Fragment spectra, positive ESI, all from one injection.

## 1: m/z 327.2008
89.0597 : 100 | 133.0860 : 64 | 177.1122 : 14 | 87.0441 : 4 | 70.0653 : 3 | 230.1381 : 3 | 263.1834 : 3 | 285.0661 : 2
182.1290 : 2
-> Fragment formulas: 177.1122 C8H17O4+, 133.0860 C6H13O3+, 89.0597 C4H9O2+. Best structure, with high confidence: heptaethylene glycol, OCCOCCOCCOCCOCCOCCOCCO (C14H30O8, [M+H]+). Likely class: Organooxygen compounds. Confidence 0.97. Retention 8.8 min.
Possible structures for C14H30O8 [M+H]+ (probability): heptaethylene glycol, OCCOCCOCCOCCOCCOCCOCCO (97%); none of these (3%)

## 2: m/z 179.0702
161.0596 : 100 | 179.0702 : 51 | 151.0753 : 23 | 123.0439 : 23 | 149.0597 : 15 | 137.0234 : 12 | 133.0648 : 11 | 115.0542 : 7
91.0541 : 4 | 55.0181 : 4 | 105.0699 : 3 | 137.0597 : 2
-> The ion is C10H11O3+. Confidence 1.00. Retention 8.8 min.

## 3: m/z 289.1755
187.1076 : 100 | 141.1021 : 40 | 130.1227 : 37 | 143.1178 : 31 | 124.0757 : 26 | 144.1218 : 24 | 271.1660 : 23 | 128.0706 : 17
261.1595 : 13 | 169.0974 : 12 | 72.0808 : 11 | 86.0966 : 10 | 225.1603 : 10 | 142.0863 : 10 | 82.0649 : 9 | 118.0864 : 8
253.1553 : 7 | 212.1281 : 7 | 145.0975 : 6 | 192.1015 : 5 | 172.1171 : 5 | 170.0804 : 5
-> Ion C13H25N2O5+, likely [M+H]+ of C13H24N2O5; structure open. Likely class: Carboxylic acids and derivatives. Confidence 0.92. Retention 8.9 min.

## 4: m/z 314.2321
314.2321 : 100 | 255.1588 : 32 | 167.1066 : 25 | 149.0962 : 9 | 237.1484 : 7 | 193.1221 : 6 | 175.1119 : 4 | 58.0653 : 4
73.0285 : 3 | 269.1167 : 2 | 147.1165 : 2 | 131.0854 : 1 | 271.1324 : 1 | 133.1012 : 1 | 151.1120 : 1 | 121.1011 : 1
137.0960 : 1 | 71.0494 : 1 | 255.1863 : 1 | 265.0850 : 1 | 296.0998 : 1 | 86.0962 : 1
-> Main product ions: 255.1588 C14H23O4+, 167.1066 C10H15O2+. Ion C17H32NO4+, likely [M]+ of C17H32NO4; structure open. Confidence 0.93. Retention 8.8 min.

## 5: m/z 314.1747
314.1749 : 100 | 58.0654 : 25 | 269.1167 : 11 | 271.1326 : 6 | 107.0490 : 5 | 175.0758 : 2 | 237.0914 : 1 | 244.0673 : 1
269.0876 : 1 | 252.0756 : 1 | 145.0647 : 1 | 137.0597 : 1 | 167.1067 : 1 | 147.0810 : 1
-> Putatively Lotusine (C19H24NO3, [M]+): c1(CC2c3cc(OC)c(O)cc3CC[N+]2(C)C)ccc(O)cc1 Could also be Magnocurarine (COc1cc2c(cc1O)C(Cc1ccc(O)cc1)[N+](C)(C)CC2). Compound class: Isoquinolines and derivatives. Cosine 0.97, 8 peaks. Retention 8.7 min.

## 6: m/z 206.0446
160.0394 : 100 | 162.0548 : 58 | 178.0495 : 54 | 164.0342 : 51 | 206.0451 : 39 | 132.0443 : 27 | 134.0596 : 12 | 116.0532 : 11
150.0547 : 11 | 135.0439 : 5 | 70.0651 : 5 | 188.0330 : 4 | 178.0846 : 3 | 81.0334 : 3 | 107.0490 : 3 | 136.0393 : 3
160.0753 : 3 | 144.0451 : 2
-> Ion C10H8NO4+, likely [M+H]+ of C10H7NO4; structure open. Confidence 0.85. Retention 8.9 min.

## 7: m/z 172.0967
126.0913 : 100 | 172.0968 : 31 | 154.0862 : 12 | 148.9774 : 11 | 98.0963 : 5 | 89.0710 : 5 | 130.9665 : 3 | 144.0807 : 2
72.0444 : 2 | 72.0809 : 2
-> Ion C8H14NO3+, likely [M+H]+ of C8H13NO3; structure open. Confidence 0.85. Retention 9.0 min.

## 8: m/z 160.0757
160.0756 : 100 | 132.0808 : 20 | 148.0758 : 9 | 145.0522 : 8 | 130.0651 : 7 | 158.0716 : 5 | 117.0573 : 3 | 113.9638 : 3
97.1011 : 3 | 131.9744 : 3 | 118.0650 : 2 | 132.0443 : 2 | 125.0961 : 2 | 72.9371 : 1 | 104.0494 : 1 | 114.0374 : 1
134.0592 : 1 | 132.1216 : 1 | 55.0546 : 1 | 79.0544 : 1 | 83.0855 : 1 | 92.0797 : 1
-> The ion is C10H10NO+. Likely class: Indoles and derivatives. Confidence 1.00. Retention 8.9 min.
Possible structures for C10H11NO2 [M+H-H2O]+ (probability): (4-methoxy-1H-indol-3-yl)methanol, COc1cccc2[nH]cc(CO)c12 (20%); none of these (80%)

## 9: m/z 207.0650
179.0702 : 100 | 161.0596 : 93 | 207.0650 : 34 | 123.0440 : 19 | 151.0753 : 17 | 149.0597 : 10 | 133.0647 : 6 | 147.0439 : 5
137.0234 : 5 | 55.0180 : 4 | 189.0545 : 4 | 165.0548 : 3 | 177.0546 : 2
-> Peaks explained: 179.0702 C10H11O3+, 161.0596 C10H9O2+. The ion is C11H11O4+. Confidence 1.00. Retention 8.7 min.

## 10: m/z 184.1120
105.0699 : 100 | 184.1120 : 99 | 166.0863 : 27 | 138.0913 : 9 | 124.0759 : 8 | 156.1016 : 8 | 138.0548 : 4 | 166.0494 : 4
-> Ion C13H14N+, likely [M]+ of C13H14N; structure open. Confidence 0.95. Retention 9.0 min.
Possible structures for C13H14N [M]+ (probability): 1-[(3-methylphenyl)methyl]pyridin-1-ium, Cc1cccc(C[n+]2ccccc2)c1 (18%); 1-(2-phenylethyl)pyridin-1-ium, c1ccc(CC[n+]2ccccc2)cc1 (14%); 1-[(2-methylphenyl)methyl]pyridin-1-ium, Cc1ccccc1C[n+]1ccccc1 (8%); none of these (60%)

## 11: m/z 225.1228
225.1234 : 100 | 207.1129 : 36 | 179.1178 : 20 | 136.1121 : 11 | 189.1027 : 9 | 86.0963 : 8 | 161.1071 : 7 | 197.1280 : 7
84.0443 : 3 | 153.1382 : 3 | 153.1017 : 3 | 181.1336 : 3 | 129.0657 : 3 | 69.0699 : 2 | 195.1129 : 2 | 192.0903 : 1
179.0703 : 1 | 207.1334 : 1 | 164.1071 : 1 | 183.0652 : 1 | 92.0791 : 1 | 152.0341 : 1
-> Fragments: 207.1129 C11H15N2O2+, 179.1178 C10H15N2O+. The ion is C11H17N2O3+. Confidence 0.99. Retention 8.9 min.

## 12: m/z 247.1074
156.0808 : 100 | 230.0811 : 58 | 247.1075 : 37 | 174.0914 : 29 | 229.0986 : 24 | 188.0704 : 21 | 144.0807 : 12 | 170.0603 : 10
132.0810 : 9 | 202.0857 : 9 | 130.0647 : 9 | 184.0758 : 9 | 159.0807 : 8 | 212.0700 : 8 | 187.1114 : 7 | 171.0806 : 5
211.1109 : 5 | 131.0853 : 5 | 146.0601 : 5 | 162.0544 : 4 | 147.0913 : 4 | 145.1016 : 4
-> Peaks explained: 230.0811 C13H12NO3+, 156.0808 C11H10N+. Ion C13H15N2O3+, likely [M+H]+ of C13H14N2O3; structure open. Confidence 0.91. Retention 8.9 min.
Possible structures for C13H14N2O3 [M+H]+ (probability): O=C(O)C1Cc2c([nH]c3ccccc23)C(CO)N1 (43%); 2-amino-5-(1H-indol-3-yl)-4-oxopentanoic acid, NC(CC(=O)Cc1c[nH]c2ccccc12)C(=O)O (4%); none of these (53%)

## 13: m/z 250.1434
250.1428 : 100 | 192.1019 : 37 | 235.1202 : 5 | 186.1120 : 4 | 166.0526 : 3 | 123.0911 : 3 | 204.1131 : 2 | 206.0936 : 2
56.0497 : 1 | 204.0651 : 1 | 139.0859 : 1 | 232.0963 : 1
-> The ion is C14H20NO3+. Confidence 0.99. Retention 8.8 min.

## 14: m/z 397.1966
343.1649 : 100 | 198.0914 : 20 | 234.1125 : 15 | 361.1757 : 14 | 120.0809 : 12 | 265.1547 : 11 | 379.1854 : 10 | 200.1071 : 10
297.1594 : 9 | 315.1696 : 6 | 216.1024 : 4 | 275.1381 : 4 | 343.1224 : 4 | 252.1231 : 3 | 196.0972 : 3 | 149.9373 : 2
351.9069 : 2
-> Ion C19H29N2O7+; neutral C19H28N2O7, RDBE 7; structure open. Retention 8.7 min.

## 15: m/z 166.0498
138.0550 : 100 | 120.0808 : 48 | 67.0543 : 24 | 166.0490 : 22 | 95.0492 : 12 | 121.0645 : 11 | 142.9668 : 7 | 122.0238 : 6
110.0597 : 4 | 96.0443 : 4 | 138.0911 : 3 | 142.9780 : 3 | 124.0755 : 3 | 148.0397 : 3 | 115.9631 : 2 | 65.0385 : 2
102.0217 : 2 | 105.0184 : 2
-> Assigned ions: 138.0550 C7H8NO2+, 122.0238 C6H4NO2+, 95.0492 C6H7O+, 67.0543 C5H7+. The ion is C8H8NO3+. Confidence 0.99. Retention 8.9 min.

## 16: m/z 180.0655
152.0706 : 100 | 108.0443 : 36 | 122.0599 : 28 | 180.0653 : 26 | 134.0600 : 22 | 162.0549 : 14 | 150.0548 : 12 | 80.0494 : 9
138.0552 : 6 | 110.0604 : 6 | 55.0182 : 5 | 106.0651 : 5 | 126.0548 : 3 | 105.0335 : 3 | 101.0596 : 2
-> The ion is C9H10NO3+. Confidence 1.00. Retention 8.9 min.

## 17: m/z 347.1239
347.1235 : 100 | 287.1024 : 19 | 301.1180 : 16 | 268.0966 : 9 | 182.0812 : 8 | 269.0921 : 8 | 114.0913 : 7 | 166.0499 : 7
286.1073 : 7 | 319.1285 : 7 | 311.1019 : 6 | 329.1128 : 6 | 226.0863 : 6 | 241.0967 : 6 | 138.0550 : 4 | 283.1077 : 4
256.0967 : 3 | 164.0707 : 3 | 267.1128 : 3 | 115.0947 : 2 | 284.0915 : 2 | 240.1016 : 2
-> Ion C17H19N2O6+, likely [M+H]+ of C17H18N2O6; structure open. Confidence 0.80. Retention 9.0 min.

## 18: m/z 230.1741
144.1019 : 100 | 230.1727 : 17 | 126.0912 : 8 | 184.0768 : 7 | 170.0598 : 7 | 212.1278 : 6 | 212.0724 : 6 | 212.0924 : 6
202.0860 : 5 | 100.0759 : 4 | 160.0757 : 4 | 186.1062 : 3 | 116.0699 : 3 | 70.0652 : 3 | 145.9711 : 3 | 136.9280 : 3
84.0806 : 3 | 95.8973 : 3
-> Fragments: 144.1019 C7H14NO2+, 126.0912 C7H12NO+, 100.0759 C5H10NO+. The ion is C12H24NO3+. Confidence 1.00. Retention 8.8 min.

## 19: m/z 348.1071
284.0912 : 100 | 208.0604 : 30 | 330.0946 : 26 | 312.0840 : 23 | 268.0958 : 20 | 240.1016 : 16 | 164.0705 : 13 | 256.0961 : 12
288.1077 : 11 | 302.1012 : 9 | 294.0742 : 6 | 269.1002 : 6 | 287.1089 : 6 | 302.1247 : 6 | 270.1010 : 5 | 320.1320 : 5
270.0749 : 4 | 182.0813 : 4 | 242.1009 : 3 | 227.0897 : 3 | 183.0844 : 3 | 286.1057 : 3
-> Ion C17H18NO7+, likely [M+H]+ of C17H17NO7; structure open. Confidence 0.95. Retention 9.0 min.

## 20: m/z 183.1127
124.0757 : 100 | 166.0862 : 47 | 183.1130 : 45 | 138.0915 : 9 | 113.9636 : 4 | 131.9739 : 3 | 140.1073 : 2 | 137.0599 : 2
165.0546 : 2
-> Peaks explained: 166.0862 C9H12NO2+, 138.0915 C8H12NO+, 124.0757 C7H10NO+. The ion is C9H15N2O2+. Confidence 1.00. Retention 8.8 min.

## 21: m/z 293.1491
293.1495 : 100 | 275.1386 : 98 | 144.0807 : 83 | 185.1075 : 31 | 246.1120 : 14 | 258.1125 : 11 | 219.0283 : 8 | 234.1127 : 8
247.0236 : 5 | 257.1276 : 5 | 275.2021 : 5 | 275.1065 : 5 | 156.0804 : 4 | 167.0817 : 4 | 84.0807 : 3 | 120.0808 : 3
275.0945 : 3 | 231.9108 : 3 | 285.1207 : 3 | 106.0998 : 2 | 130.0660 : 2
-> Main product ions: 275.1386 C15H19N2O3+, 185.1075 C12H13N2+, 144.0807 C10H10N+. Ion C15H21N2O4+, likely [M+H]+ of C15H20N2O4; structure open. Confidence 0.78. Retention 8.8 min.
Possible structures for C15H20N2O4 [M+H]+ (probability): 2-[2-(1H-indol-3-yl)ethylamino]oxane-3,4,5-triol, OC1COC(NCCc2c[nH]c3ccccc23)C(O)C1O (8%); OCC(O)C(O)C(O)C1NCCc2c1[nH]c1ccccc21 (in silico) (8%); none of these (84%)

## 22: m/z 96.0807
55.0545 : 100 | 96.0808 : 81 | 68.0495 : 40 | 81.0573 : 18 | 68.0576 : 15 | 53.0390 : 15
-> The ion is C6H10N+. Confidence 0.99. Retention 8.9 min.

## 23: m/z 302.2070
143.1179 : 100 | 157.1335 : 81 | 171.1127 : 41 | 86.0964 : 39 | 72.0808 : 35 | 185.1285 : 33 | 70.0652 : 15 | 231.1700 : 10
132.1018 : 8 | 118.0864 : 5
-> Ion C14H28N3O4+, likely [M+H]+ of C14H27N3O4; structure open. Confidence 0.97. Retention 9.0 min.
Possible structures for C14H27N3O4 [M+H]+ (probability): Ala-Val-Leu, CC(C)CC(NC(=O)C(NC(=O)C(C)N)C(C)C)C(=O)O (9%); Ala-Val-Ile, CCC(C)C(NC(=O)C(NC(=O)C(C)N)C(C)C)C(=O)O (6%); none of these (85%)

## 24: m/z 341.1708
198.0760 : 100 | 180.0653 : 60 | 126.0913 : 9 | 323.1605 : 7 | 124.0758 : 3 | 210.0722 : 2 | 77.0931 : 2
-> The ion is C16H25N2O6+. Confidence 0.99. Retention 8.7 min.

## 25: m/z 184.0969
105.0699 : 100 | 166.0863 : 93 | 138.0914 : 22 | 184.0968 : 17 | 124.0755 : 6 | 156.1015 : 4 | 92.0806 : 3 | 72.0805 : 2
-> Ion C9H14NO3+, likely [M+H]+ of C9H13NO3; structure open. Confidence 0.71. Retention 8.9 min.

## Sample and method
Source: Homo sapiens
Run details: material: stool; treatment: omnivore diet; method: LC-MS/MS positive, data-dependent MS2 setting IE1; extract: lyophilized
Project: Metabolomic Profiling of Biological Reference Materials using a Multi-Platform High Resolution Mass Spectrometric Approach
